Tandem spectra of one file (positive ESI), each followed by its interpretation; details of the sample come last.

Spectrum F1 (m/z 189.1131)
81.0702 [6]
83.0858 [17] (C6H11+)
97.1009 [33] (C7H13+ (loss of C2H4O4))
107.0854 [17] (C8H11+ (loss of CH6O4))
125.0968 [82] (C8H13O+ (loss of CH2O2 + H2O))
126.0997 [7]
143.1080 [9] (C8H15O2+ (loss of CH2O2))
153.0921 [11] (C9H13O2+ (loss of 2 H2O))
171.1032 [46]
189.1132 [100] (C9H17O4+ precursor)
ID: [M+H]+, C9H16O4, O=C(O)CCCCCCCC(=O)O, Azelaic acid [level 2]. RT 179 s.

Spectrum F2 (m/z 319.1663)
132.0299 [19] (C4H6NO4+)
134.0599 [14] (C8H8NO+)
148.0759 [84] (C9H10NO+)
149.0804 [14]
166.0872 [100] (C9H12NO2+)
194.0830 [46]
273.1609 [32] (C16H21N2O2+ (loss of CH2O2))
291.1728 [16]
301.1558 [23] (C17H21N2O3+ (loss of H2O))
304.1183 [12]
ID: Ion C17H23N2O4+, likely [M+H]+ of C17H22N2O4; structure open. RT 183 s.

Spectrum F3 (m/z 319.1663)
134.0601 [15] (C8H8NO+)
148.0765 [91] (C9H10NO+)
149.0804 [9]
166.0872 [100] (C9H12NO2+)
167.0892 [12]
194.0822 [76] (C10H12NO3+)
273.1612 [33] (C16H21N2O2+ (loss of CH2O2))
291.1718 [15] (C16H23N2O3+ (loss of CO))
301.1565 [26] (C17H21N2O3+ (loss of H2O))
319.1671 [9] (C17H23N2O4+ precursor)
ID: Ion C17H23N2O4+, likely [M+H]+ of C17H22N2O4; structure open. RT 184 s.

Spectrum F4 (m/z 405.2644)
85.0636 [16]
209.1336 [24] (C16H17+)
233.0805 [42] (C13H13O4+)
333.2212 [23] (C24H29O+ (loss of H8O4))
334.2293 [15] (C24H30O+•)
351.2334 [100] (C24H31O2+ (loss of 3 H2O))
352.2361 [23]
369.2444 [64] (C24H33O3+ (loss of 2 H2O))
387.2548 [33] (C24H35O4+ (loss of H2O))
405.2632 [26] (C24H37O5+ precursor)
ID: Ion C24H37O5+, likely [M+H]+ of C24H36O5; structure open. Likely class: Steroids and steroid derivatives. RT 188 s.
Ranked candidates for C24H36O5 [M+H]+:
0.22 3alpha,12alpha-Dihydroxy-6-oxo-5beta-chol-7-en-24-oic Acid, CC(CCC(=O)O)C1CCC2C3=CC(=O)C4CC(O)CCC4(C)C3CC(O)C21C
0.17 6,7-diketolithocholic acid, CC(CCC(=O)O)C1CCC2C3C(=O)C(=O)C4CC(O)CCC4(C)C3CCC12C
0.13 7alpha,12alpha-dihydroxy-3-oxochol-4-en-24-oate, CC(CCC(=O)O)C1CCC2C3C(O)CC4=CC(=O)CCC4(C)C3CC(O)C12C
0.08 3alpha-Hydroxy-1,7-dioxo-5beta-cholan-24-oic Acid, CC(CCC(=O)O)C1CCC2C3C(=O)CC4CC(O)CC(=O)C4(C)C3CCC12C
0.40 not listed

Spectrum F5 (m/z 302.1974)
86.0243 [12] (C3H4NO2+)
96.0814 [9] (C6H10N+)
112.1128 [10] (C7H14N+)
132.0303 [84] (C4H6NO4+)
142.0865 [36] (C7H12NO2+)
180.1022 [20]
188.0923 [100] (C8H14NO4+)
256.1939 [52]
257.1949 [13]
302.1971 [18] (C15H28NO5+ precursor)
ID: Ion C15H28NO5+, likely [M+H]+ of C15H27NO5; structure open. RT 189 s.

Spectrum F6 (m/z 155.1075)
85.0276 [27] (C4H5O2+ (loss of C5H10))
93.0701 [20] (C7H9+ (loss of C2H6O2))
95.0854 [91] (C7H11+ (loss of C2H4O2))
99.0809 [15] (C6H11O+ (loss of C3H4O))
101.0598 [15] (C5H9O2+ (loss of C4H6))
109.1014 [62] (C8H13+ (loss of CH2O2))
119.0854 [26] (C9H11+ (loss of 2 H2O))
127.1127 [16] (C8H15O+ (loss of CO))
137.0964 [39] (C9H13O+ (loss of H2O))
155.1072 [100] (C9H15O2+ precursor)
ID: The ion is C9H15O2+. RT 193 s.

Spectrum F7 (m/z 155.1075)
85.0286 [25] (C4H5O2+ (loss of C5H10))
93.0697 [17] (C7H9+ (loss of C2H6O2))
95.0854 [98] (C7H11+ (loss of C2H4O2))
99.0804 [21] (C6H11O+ (loss of C3H4O))
109.1011 [62] (C8H13+ (loss of CH2O2))
113.0599 [12] (C6H9O2+ (loss of C3H6))
119.0856 [20] (C9H11+ (loss of 2 H2O))
127.1125 [11] (C8H15O+ (loss of CO))
137.0966 [32] (C9H13O+ (loss of H2O))
155.1072 [100] (C9H15O2+ precursor)
ID: The ion is C9H15O2+. RT 193 s.

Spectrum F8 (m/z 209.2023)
105.0341 [13]
122.0982 [10]
135.1132 [3]
138.1289 [40] (C9H16N+ (loss of C4H9N))
139.1308 [4]
140.1440 [3] (C9H18N+ (loss of C4H7N))
149.0591 [29]
192.1757 [56] (C13H22N+ (loss of NH3))
193.1789 [6]
209.2027 [100] (C13H25N2+ precursor)
ID: The ion is C13H25N2+. RT 198 s.

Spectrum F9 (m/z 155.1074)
85.0292 [21] (C4H5O2+ (loss of C5H10))
93.0707 [18] (C7H9+ (loss of C2H6O2))
95.0857 [100] (C7H11+ (loss of C2H4O2))
99.0809 [16] (C6H11O+ (loss of C3H4O))
109.1017 [58] (C8H13+ (loss of CH2O2))
113.0596 [12] (C6H9O2+ (loss of C3H6))
119.0862 [19] (C9H11+ (loss of 2 H2O))
127.1117 [16] (C8H15O+ (loss of CO))
137.0966 [32] (C9H13O+ (loss of H2O))
155.1081 [100] (C9H15O2+ precursor)
ID: The ion is C9H15O2+. RT 200 s.

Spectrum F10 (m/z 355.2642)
105.0694 [10] (C8H9+)
107.0859 [8] (C8H11+)
119.0858 [8] (C9H11+)
131.0854 [6] (C10H11+)
133.1016 [9] (C10H13+)
145.1015 [12] (C11H13+)
147.1172 [7] (C11H15+)
159.1174 [13] (C12H15+)
213.1656 [11]
355.2647 [100] (C24H35O2+ precursor)
ID: The ion is C24H35O2+. RT 205 s.
Ranked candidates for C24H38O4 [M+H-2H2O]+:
0.19 Apocholic acid, CC(CCC(=O)O)C1CCC2=C3CCC4CC(O)CCC4(C)C3CC(O)C21C
0.11 CC(CCC(=O)O)C1CCC2C3C(O)CC4CCC=CC4(C)C3CC(O)C12C
0.70 not listed

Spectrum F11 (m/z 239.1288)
77.0384 [5] (C6H5+)
95.0483 [2]
105.0336 [97] (C7H5O+)
106.0367 [7]
123.0429 [1]
163.0761 [100] (C10H11O2+ (loss of C3H8O2))
164.0793 [10]
ID: Ion C13H19O4+, likely [M+H]+ of C13H18O4; structure open. RT 210 s.
Ranked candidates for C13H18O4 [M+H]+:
0.30 1-(2-hydroxypropoxy)propan-2-yl benzoate, CC(O)COCC(C)OC(=O)c1ccccc1
0.12 3-(3-hydroxypropoxy)propyl benzoate, O=C(OCCCOCCCO)c1ccccc1
0.06 2-(2-hydroxypropoxy)propyl benzoate, CC(O)COC(C)COC(=O)c1ccccc1
0.06 1-(1-hydroxypropan-2-yloxy)propan-2-yl benzoate, CC(CO)OCC(C)OC(=O)c1ccccc1
0.03 2-(1-hydroxypropan-2-yloxy)propyl benzoate, CC(CO)OC(C)COC(=O)c1ccccc1
0.43 not listed

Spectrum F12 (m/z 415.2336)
79.0550 [8] (C6H7+)
83.0862 [15] (C6H11+)
97.1015 [44] (C7H13+)
107.0867 [7] (C8H11+)
125.0960 [38] (C8H13O+)
171.1033 [21]
189.1140 [44]
227.1279 [46] (C12H19O4+)
397.2247 [17] (C21H33O7+ (loss of H2O))
415.2352 [100] (C21H35O8+ precursor)
ID: The ion is C21H35O8+. RT 218 s.

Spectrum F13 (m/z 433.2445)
97.1014 [34] (C7H13+)
125.0964 [31] (C8H13O+)
171.1036 [20]
189.1123 [32] (C9H17O4+)
227.1292 [100] (C12H19O4+)
245.1400 [70] (C12H21O5+)
246.1448 [11]
397.2248 [37] (C21H33O7+ (loss of 2 H2O))
415.2349 [89] (C21H35O8+ (loss of H2O))
416.2365 [15]
ID: Ion formula probably C21H37O9+. RT 219 s.

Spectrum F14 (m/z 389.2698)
245.1557 [29]
271.1681 [15]
307.2428 [11] (C23H31+ (loss of CH6O4))
317.2278 [13] (C24H29+ (loss of H8O4))
335.2379 [58] (C24H31O+ (loss of 3 H2O))
353.2487 [100] (C24H33O2+ (loss of 2 H2O))
354.2549 [23]
371.2598 [39] (C24H35O3+ (loss of H2O))
372.2654 [10]
389.2739 [25] (C24H37O4+ precursor)
ID: The ion is C24H37O4+. Likely class: Steroids and steroid derivatives. RT 220 s.

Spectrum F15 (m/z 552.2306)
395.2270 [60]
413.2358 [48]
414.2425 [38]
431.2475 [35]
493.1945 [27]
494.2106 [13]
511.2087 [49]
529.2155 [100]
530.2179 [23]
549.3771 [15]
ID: Not annotated. RT 236 s.

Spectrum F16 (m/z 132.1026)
86.0965 [100] (C5H12N+ (loss of CH2O2))
105.0701 [11]
114.0913 [4]
114.9461 [3]
117.9630 [4]
132.1036 [36] (C6H14NO2+ precursor)
ID: Ion C6H14NO2+, likely [M+H]+ of C6H13NO2; structure open. RT 241 s.
Ranked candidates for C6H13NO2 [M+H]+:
0.27 Leucine, CC(C)CC(N)C(=O)O
0.05 Isoleucine, CCC(C)C(N)C(=O)O
0.68 not listed

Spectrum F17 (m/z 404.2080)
93.0708 [14] (C7H9+)
105.0700 [100] (C8H9+)
106.0747 [5]
121.0652 [53] (C8H9O+)
122.0704 [4]
129.0536 [8]
147.0657 [9] (C6H11O4+)
267.1246 [9] (C14H19O5+)
281.0980 [4]
387.1825 [7] (C22H27O6+ (loss of NH3))
ID: Ion C22H30NO6+, likely [M+NH4]+ of C22H26O6; structure open. RT 241 s.
Ranked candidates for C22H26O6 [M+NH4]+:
0.47 Cc1ccc(C2OC3COC(c4ccc(C)cc4)OC3C(C(O)CO)O2)cc1
0.09 Cc1ccc(C2OCC(C(O)C(O)C3COC(c4ccc(C)cc4)O3)O2)cc1
0.04 Cc1ccccc1C1OC2COC(c3ccccc3C)OC2C(C(O)CO)O1
0.03 Cc1ccc(C2OCC(C3OC(c4ccc(C)cc4)OC3C(O)CO)O2)cc1
0.37 not listed

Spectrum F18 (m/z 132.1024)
86.0968 [100] (C5H12N+ (loss of CH2O2))
113.9668 [4]
115.0873 [7]
132.1010 [33] (C6H14NO2+ precursor)
ID: Ion C6H14NO2+, likely [M+H]+ of C6H13NO2; structure open. RT 242 s.
Ranked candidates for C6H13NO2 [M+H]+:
0.27 Isoleucine, CCC(C)C(N)C(=O)O
0.06 Leucine, CC(C)CC(N)C(=O)O
0.67 not listed

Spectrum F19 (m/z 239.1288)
85.0276 [7]
95.0492 [12] (C6H7O+)
105.0340 [63] (C7H5O+)
106.0358 [7]
133.0692 [10]
163.0767 [100] (C10H11O2+ (loss of C3H8O2))
177.1038 [7]
191.9897 [6]
196.1212 [11]
197.0081 [6]
ID: The ion is C13H19O4+. RT 246 s.

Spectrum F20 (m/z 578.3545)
153.0917 [51] (C9H13O2+)
189.1152 [87] (C12H15NO+•)
213.1119 [52] (C11H17O4+)
227.1275 [73] (C12H19O4+)
245.1430 [56]
355.2128 [73] (C19H31O6+)
373.2208 [97]
401.2198 [63] (C20H33O8+)
525.3061 [51] (C28H45O9+ (loss of 2 H2O + NH3))
543.3163 [100] (C28H47O10+ (loss of H2O + NH3))
ID: The ion is C28H52NO11+. RT 252 s.

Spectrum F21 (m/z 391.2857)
119.0865 [13] (C9H11+)
133.1022 [18] (C10H13+)
147.1183 [19]
159.1184 [18]
241.1617 [13]
337.2552 [38]
338.2556 [13]
355.2649 [100] (C24H35O2+ (loss of 2 H2O))
356.2660 [15]
373.2755 [26] (C24H37O3+ (loss of H2O))
ID: The ion is C24H39O4+. RT 257 s.

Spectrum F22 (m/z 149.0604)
93.0329 [6] (C6H5O+ (loss of C3H4O))
95.0487 [4] (C6H7O+ (loss of C3H2O))
98.9606 [4]
104.9355 [6]
105.0337 [93] (C7H5O+ (loss of C2H4O))
116.9738 [3]
121.1019 [3]
123.1109 [6]
126.0456 [8]
149.0605 [100] (C9H9O2+ precursor)
ID: Ion C9H9O2+, likely [M+H]+ of C9H8O2; structure open. RT 263 s.
Ranked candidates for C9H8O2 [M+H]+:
0.28 Cinnamic acid, O=C(O)C=Cc1ccccc1
0.18 Vinyl benzoate, C=COC(=O)c1ccccc1
0.54 not listed

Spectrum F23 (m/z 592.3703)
97.1014 [32] (C7H13+)
107.0848 [26]
125.0964 [73] (C8H13O+)
227.1304 [100] (C15H17NO+•)
245.1400 [25] (C12H21O5+)
369.2314 [29]
387.2386 [77] (C20H35O7+)
415.2349 [42] (C21H35O8+)
539.3297 [32]
557.3302 [57]
ID: The ion is C29H54NO11+. RT 264 s.

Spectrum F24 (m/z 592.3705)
97.1014 [48] (C7H13+)
125.0956 [72] (C8H13O+)
171.1013 [53] (C9H15O3+)
189.1142 [42]
227.1311 [100] (C15H17NO+•)
369.2266 [49] (C20H33O6+)
387.2362 [77]
415.2402 [45]
539.3226 [43] (C29H47O9+ (loss of 2 H2O + NH3))
557.3351 [65] (C29H49O10+ (loss of H2O + NH3))
ID: The ion is C29H54NO11+. RT 265 s.

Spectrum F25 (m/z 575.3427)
125.0969 [40] (C8H13O+)
171.1006 [23]
189.1164 [27]
227.1277 [100] (C12H19O4+)
245.1402 [36]
369.2276 [51] (C20H33O6+)
387.2393 [71] (C20H35O7+)
415.2345 [37] (C21H35O8+)
539.3234 [33] (C29H47O9+ (loss of 2 H2O))
557.3349 [47] (C29H49O10+ (loss of H2O))
ID: Ion C29H51O11+, likely [M+H]+ of C29H50O11; structure open. RT 265 s.

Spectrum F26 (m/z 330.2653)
81.0684 [15]
95.0856 [28] (C7H11+)
99.0467 [20]
105.0326 [16]
107.0834 [15]
109.1022 [19] (C8H13+)
121.1003 [15]
149.0598 [100] (C9H9O2+)
277.2143 [23]
295.2289 [19] (C18H31O3+ (loss of H2O + NH3))
ID: The ion is C18H36NO4+. RT 272 s.

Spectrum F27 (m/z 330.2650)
81.0701 [14] (C6H9+)
105.0349 [19]
105.0719 [10]
119.0852 [10] (C9H11+)
149.0602 [100] (C9H9O2+)
150.0651 [7]
193.1255 [8]
195.1356 [8]
277.2188 [9]
295.2303 [7]
ID: The ion is C18H36NO4+. RT 273 s.

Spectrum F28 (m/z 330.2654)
79.0534 [16]
97.1039 [10]
105.0339 [30] (C7H5O+)
119.0861 [11] (C9H11+)
137.0968 [14] (C9H13O+)
139.1132 [13]
149.0600 [100] (C9H9O2+)
149.0997 [9]
277.2165 [29] (C18H29O2+ (loss of 2 H2O + NH3))
295.2336 [15]
ID: The ion is C18H36NO4+. RT 276 s.

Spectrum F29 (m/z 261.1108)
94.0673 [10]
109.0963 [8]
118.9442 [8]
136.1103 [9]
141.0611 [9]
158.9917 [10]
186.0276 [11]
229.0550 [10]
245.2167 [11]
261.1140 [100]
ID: Unknown. RT 278 s.

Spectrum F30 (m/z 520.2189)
77.0373 [2]
99.0449 [5] (C5H7O2+)
105.0332 [17] (C7H5O+)
149.0606 [100] (C9H9O2+)
150.0629 [7]
184.0754 [5] (C12H10NO+)
193.0884 [15] (C14H11N+•)
293.1022 [6] (C15H17O6+)
337.1296 [8] (C17H21O7+)
338.1335 [2]
ID: Ion C26H34NO10+, likely [M+NH4]+ of C26H30O10; structure open. RT 291 s.
Ranked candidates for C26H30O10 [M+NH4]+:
0.23 O=C(CCC(=O)OCCOCCOC(=O)c1ccccc1)OCCOCCOC(=O)c1ccccc1 (in silico)
0.77 not listed

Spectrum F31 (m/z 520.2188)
99.0433 [4]
105.0338 [17] (C7H5O+)
149.0602 [100] (C9H9O2+)
150.0625 [11]
184.0725 [1]
193.0876 [17]
194.0924 [2]
293.1024 [7] (C15H17O6+)
337.1286 [8] (C17H21O7+)
338.1313 [2]
ID: Ion C26H34NO10+, likely [M+NH4]+ of C26H30O10; structure open. RT 292 s.
Ranked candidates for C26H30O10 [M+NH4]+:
0.23 O=C(CCC(=O)OCCOCCOC(=O)c1ccccc1)OCCOCCOC(=O)c1ccccc1 (in silico)
0.77 not listed

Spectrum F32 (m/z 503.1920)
99.0438 [4] (C5H7O2+)
105.0336 [24] (C7H5O+)
149.0600 [100] (C9H9O2+)
150.0642 [11]
193.0885 [10]
293.1043 [2]
337.1301 [3]
338.1312 [2]
501.3344 [3]
501.3914 [2]
ID: Ion C26H31O10+, likely [M+H]+ of C26H30O10; structure open. RT 292 s.
Ranked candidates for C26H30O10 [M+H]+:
0.22 O=C(CCC(=O)OCCOCCOC(=O)c1ccccc1)OCCOCCOC(=O)c1ccccc1 (in silico)
0.78 not listed

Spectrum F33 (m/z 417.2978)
88.0381 [17]
106.0506 [100] (C3H8NO3+)
145.0613 [89] (C5H9N2O3+)
163.0719 [39] (C5H11N2O4+)
266.2497 [50] (C17H32NO+)
284.2617 [42]
294.2470 [16]
312.2549 [86] (C18H34NO3+)
381.2757 [24] (C21H37N2O4+ (loss of 2 H2O))
399.2856 [58] (C21H39N2O5+ (loss of H2O))
ID: Ion C21H41N2O6+, likely [M+H]+ of C21H40N2O6; structure open. RT 292 s.
Ranked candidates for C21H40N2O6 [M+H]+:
0.15 CCCCCCCCCCCCCC(O)CC(=O)NCC(=O)NC(CO)C(=O)O (in silico)
0.06 CC(C)CCCCCCCCCCC(O)CC(=O)NCC(=O)NC(CO)C(=O)O (in silico)
0.79 not listed

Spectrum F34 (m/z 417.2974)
83.0862 [16] (C6H11+)
106.0499 [81] (C3H8NO3+)
145.0605 [70] (C5H9N2O3+)
163.0737 [21]
237.2237 [18]
266.2498 [38]
284.2601 [50] (C17H34NO2+)
312.2552 [100] (C18H34NO3+)
381.2795 [18]
399.2858 [62] (C21H39N2O5+ (loss of H2O))
ID: Ion C21H41N2O6+, likely [M+H]+ of C21H40N2O6; structure open. RT 293 s.
Ranked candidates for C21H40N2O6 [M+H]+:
0.15 CCCCCCCCCCCCCC(O)CC(=O)NCC(=O)NC(CO)C(=O)O (in silico)
0.06 CC(C)CCCCCCCCCCC(O)CC(=O)NCC(=O)NC(CO)C(=O)O (in silico)
0.79 not listed

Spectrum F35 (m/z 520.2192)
105.0331 [11] (C7H5O+)
149.0606 [100] (C9H9O2+)
150.0633 [5]
163.0776 [4]
193.0859 [13] (C11H13O3+)
293.1028 [10] (C15H17O6+)
329.2006 [3]
337.1285 [13] (C17H21O7+)
517.2917 [2]
517.3472 [4]
ID: Ion C26H34NO10+, likely [M+NH4]+ of C26H30O10; structure open. RT 293 s.
Ranked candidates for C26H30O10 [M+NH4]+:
0.23 O=C(CCC(=O)OCCOCCOC(=O)c1ccccc1)OCCOCCOC(=O)c1ccccc1 (in silico)
0.77 not listed

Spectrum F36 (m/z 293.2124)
83.0856 [8] (C6H11+)
95.0486 [11] (C6H7O+)
99.0812 [11] (C6H11O+)
121.0651 [6] (C8H9O+)
151.1118 [43] (C10H15O+)
165.1275 [8] (C11H17O+)
177.1278 [8] (C12H17O+)
275.2035 [15]
291.1953 [10]
293.2127 [100] (C18H29O3+ precursor)
ID: The ion is C18H29O3+. RT 295 s.
Ranked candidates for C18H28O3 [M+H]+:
0.14 12,13(S)-EOTrE, CCC=CCC1OC1=CC=CCCCCCCCC(=O)O
0.86 not listed

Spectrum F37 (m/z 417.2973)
106.0499 [80] (C3H8NO3+)
116.0340 [13] (C4H6NO3+)
145.0618 [100] (C5H9N2O3+)
163.0718 [46] (C5H11N2O4+)
237.2236 [50]
266.2495 [34] (C17H32NO+)
284.2599 [22] (C17H34NO2+)
312.2550 [100] (C18H34NO3+)
381.2759 [31] (C21H37N2O4+ (loss of 2 H2O))
399.2863 [53] (C21H39N2O5+ (loss of H2O))
ID: Ion C21H41N2O6+, likely [M+H]+ of C21H40N2O6; structure open. RT 296 s.
Ranked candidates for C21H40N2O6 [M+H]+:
0.15 CCCCCCCCCCCCCC(O)CC(=O)NCC(=O)NC(CO)C(=O)O (in silico)
0.06 CC(C)CCCCCCCCCCC(O)CC(=O)NCC(=O)NC(CO)C(=O)O (in silico)
0.79 not listed

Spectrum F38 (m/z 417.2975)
106.0498 [79] (C3H8NO3+)
145.0613 [95] (C5H9N2O3+)
163.0723 [39] (C5H11N2O4+)
237.2224 [37] (C16H29O+)
266.2487 [23] (C17H32NO+)
284.2579 [21]
312.2551 [100] (C18H34NO3+)
313.2585 [17]
381.2768 [25] (C21H37N2O4+ (loss of 2 H2O))
399.2882 [64] (C21H39N2O5+ (loss of H2O))
ID: Ion C21H41N2O6+, likely [M+H]+ of C21H40N2O6; structure open. RT 297 s.
Ranked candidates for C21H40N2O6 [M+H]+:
0.15 CCCCCCCCCCCCCC(O)CC(=O)NCC(=O)NC(CO)C(=O)O (in silico)
0.06 CC(C)CCCCCCCCCCC(O)CC(=O)NCC(=O)NC(CO)C(=O)O (in silico)
0.79 not listed

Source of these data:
Species: Homo sapiens
Acquired on: maXis
Preparation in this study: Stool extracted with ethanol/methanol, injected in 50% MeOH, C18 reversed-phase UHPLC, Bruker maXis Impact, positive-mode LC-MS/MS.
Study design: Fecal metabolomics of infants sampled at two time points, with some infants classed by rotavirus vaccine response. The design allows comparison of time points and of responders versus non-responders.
Extract: ethanol extraction
Clinical group: rotavirus vaccine responder
Material: stool
Recent antibiotic use: <1 week
Project: CMI - UVA Fecal Metabolomics 10.11.2018
Repository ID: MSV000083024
